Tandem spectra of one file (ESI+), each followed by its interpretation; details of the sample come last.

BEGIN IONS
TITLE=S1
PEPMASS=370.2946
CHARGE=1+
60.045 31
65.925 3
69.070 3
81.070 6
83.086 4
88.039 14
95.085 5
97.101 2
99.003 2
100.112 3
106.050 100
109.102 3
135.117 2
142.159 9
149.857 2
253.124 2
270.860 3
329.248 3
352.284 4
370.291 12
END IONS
Fragments: 142.159 C9H20N+, 106.050 C3H8NO3+, 95.085 C7H11+, 88.039 C3H6NO2+, 81.070 C6H9+, 60.045 C2H6NO+. Composition C21H40NO4+; not identified further. Class: Carboxylic acids and derivatives. It comes off at 7.3 min.

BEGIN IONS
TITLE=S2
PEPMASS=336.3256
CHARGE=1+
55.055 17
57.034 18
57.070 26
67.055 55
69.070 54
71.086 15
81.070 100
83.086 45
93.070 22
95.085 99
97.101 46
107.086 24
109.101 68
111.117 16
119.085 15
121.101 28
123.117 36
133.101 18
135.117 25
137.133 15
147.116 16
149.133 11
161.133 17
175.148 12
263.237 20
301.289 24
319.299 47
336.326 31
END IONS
Assigned ions: 109.101 C8H13+, 95.085 C7H11+, 81.070 C6H9+. Composition C22H42NO+; not identified further. It comes off at 7.4 min.

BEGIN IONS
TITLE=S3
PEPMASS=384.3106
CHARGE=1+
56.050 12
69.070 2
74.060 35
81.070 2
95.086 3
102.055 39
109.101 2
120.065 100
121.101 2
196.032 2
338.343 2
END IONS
Fragments: 120.065 C4H10NO3+, 102.055 C4H8NO2+, 74.060 C3H8NO+. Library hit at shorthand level: FA 18:1 amide of threonine | C22H41NO4 | [M+H]+. Compound class: N-acyl amide. It comes off at 7.4 min.

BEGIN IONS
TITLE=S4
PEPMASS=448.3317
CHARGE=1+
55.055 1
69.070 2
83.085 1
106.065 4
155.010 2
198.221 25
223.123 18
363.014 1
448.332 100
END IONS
Main product ions: 223.123 C15H15N2+, 198.221 C13H28N+, 106.065 C7H8N+. Best ion formula, uncertain: C29H42N3O+. It comes off at 7.4 min.

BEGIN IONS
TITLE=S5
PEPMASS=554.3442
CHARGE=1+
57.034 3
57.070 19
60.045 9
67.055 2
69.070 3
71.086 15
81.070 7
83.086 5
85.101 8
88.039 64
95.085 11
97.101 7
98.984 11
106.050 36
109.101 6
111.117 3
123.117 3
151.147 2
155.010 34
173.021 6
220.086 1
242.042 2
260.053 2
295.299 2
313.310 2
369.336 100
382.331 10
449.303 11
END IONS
Main product ions: 369.336 C23H45O3+, 88.039 C3H6NO2+. [M+H]+ of LPS 20:0, C26H52NO9P. It comes off at 7.5 min.

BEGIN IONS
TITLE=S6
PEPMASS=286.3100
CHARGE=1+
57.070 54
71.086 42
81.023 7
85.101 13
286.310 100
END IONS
Fragment formulas: 85.101 C6H13+, 71.086 C5H11+, 57.070 C4H9+. Composition C18H40NO+; not identified further. It comes off at 7.6 min.

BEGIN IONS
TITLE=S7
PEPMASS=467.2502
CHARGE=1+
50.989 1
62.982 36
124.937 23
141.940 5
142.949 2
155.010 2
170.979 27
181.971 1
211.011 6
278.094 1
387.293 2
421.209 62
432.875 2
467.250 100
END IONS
Unknown. It comes off at 7.6 min.

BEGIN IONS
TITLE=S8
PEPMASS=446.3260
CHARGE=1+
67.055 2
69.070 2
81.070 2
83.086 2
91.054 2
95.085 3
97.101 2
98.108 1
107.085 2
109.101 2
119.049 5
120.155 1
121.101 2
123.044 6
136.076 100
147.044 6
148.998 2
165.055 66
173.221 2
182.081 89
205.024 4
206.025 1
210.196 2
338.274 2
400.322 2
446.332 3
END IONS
Assigned ions: 182.081 C9H12NO3+, 165.055 C9H9O3+, 147.044 C9H7O2+, 136.076 C8H10NO+, 123.044 C7H7O2+, 119.049 C8H7O+. Composition C27H44NO4+; not identified further. Class: Carboxylic acids and derivatives. It comes off at 7.6 min.

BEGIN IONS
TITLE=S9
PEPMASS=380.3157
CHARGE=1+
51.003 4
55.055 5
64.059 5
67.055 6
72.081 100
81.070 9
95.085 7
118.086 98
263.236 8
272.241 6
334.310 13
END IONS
Likely formula C23H41NO3 ([M+H]+, ion C23H42NO3+). Class: Carboxylic acids and derivatives. It comes off at 7.7 min.

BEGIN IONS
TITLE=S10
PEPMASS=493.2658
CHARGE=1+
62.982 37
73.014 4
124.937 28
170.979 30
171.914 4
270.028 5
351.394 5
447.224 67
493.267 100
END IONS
No annotation. It comes off at 7.8 min.

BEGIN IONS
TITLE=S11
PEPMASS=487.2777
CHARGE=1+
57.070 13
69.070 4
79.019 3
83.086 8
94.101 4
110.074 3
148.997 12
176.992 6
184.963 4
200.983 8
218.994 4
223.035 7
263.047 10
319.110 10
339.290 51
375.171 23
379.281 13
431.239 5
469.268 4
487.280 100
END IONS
Fragment formulas: 379.281 C21H40NaO4+, 339.290 C21H39O3+, 223.035 C5H13NaO6P+, 148.997 C2H7NaO4P+, 83.086 C6H11+, 57.070 C4H9+. Likely formula C23H45O7P ([M+Na]+, ion C23H45NaO7P+). Class: Glycerophospholipids. It comes off at 7.9 min.
Structure candidates for C23H45O7P [M+Na]+, most likely first: CCCCCCCCC=CCCCCCCCC(=O)OCC(O)COP(=O)(O)OCC 30%; CCCCCCCCC=CCCCCCCCC(=O)OCC(O)COP(=O)(OC)OC 21%; not listed 49%

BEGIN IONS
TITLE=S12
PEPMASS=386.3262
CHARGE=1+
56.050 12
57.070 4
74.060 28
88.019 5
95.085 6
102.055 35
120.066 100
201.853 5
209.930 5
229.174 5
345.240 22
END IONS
Peaks explained: 120.066 C4H10NO3+, 102.055 C4H8NO2+, 95.085 C7H11+, 74.060 C3H8NO+, 57.070 C4H9+, 56.050 C3H6N+. Composition C22H44NO4+; not identified further. It comes off at 7.9 min.

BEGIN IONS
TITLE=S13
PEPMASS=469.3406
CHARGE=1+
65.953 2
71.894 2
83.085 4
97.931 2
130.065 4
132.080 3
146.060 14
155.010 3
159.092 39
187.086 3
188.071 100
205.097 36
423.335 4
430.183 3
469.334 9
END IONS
Fragment formulas: 205.097 C11H13N2O2+, 188.071 C11H10NO2+, 159.092 C10H11N2+. Likely formula C29H44N2O3 ([M+H]+, ion C29H45N2O3+). Class: Carboxylic acids and derivatives. It comes off at 8.1 min.

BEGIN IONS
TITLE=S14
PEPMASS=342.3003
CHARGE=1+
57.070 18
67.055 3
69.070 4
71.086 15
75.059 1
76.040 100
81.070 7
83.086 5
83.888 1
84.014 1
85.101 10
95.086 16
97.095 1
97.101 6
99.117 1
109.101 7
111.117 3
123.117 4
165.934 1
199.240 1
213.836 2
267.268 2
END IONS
Assigned ions: 95.086 C7H11+, 76.040 C2H6NO2+, 71.086 C5H11+, 57.070 C4H9+. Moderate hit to N-Stearoylglycine, O=C(CCCCCCCCCCCCCCCCC)NCC(=O)O; C20H39NO3 as [M+H]+. The formula is firmer than the structure. The spectrum does not place double bonds or branches. It comes off at 8.1 min.

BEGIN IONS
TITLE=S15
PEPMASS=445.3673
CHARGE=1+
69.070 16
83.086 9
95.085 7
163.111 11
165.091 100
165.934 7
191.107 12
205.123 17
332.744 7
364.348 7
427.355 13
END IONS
Assigned ions: 205.123 C13H17O2+, 165.091 C10H13O2+. Composition C29H49O3+; not identified further. Class: Prenol lipids. It comes off at 8.1 min.

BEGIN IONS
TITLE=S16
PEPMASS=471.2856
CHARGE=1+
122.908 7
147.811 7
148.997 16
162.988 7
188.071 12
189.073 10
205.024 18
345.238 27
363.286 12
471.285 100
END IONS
No annotation. It comes off at 8.2 min.

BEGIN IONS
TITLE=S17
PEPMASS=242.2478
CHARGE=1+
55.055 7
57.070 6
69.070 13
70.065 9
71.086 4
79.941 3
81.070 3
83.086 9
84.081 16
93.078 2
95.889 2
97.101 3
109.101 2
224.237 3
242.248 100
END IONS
Fragment formulas: 84.081 C5H10N+, 83.086 C6H11+, 70.065 C4H8N+, 69.070 C5H9+, 57.070 C4H9+, 55.055 C4H7+. Likely formula C15H31NO ([M+H]+, ion C15H32NO+). It comes off at 8.2 min.

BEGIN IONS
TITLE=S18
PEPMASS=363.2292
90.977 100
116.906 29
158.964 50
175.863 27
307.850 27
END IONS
No confident match or formula. It comes off at 8.3 min.

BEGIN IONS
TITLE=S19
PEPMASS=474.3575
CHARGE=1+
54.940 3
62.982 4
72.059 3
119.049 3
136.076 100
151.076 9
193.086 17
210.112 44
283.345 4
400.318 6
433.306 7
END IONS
Assigned ions: 210.112 C11H16NO3+, 193.086 C11H13O3+, 151.076 C9H11O2+, 136.076 C8H10NO+. Composition C29H48NO4+; not identified further. Class: Carboxylic acids and derivatives. It comes off at 8.4 min.

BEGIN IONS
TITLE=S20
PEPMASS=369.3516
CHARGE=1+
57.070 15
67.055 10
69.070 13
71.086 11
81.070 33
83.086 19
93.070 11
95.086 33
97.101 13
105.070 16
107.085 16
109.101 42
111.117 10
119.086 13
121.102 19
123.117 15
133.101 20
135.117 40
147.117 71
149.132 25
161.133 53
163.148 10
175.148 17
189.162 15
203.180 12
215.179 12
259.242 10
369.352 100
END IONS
Fragment formulas: 161.133 C12H17+, 147.117 C11H15+, 135.117 C10H15+, 109.101 C8H13+. Composition C27H45+; not identified further. Class: Steroids and steroid derivatives. It comes off at 8.4 min.

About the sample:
Source given for the study: environmental samples
Acquired on: Q Exactive
Study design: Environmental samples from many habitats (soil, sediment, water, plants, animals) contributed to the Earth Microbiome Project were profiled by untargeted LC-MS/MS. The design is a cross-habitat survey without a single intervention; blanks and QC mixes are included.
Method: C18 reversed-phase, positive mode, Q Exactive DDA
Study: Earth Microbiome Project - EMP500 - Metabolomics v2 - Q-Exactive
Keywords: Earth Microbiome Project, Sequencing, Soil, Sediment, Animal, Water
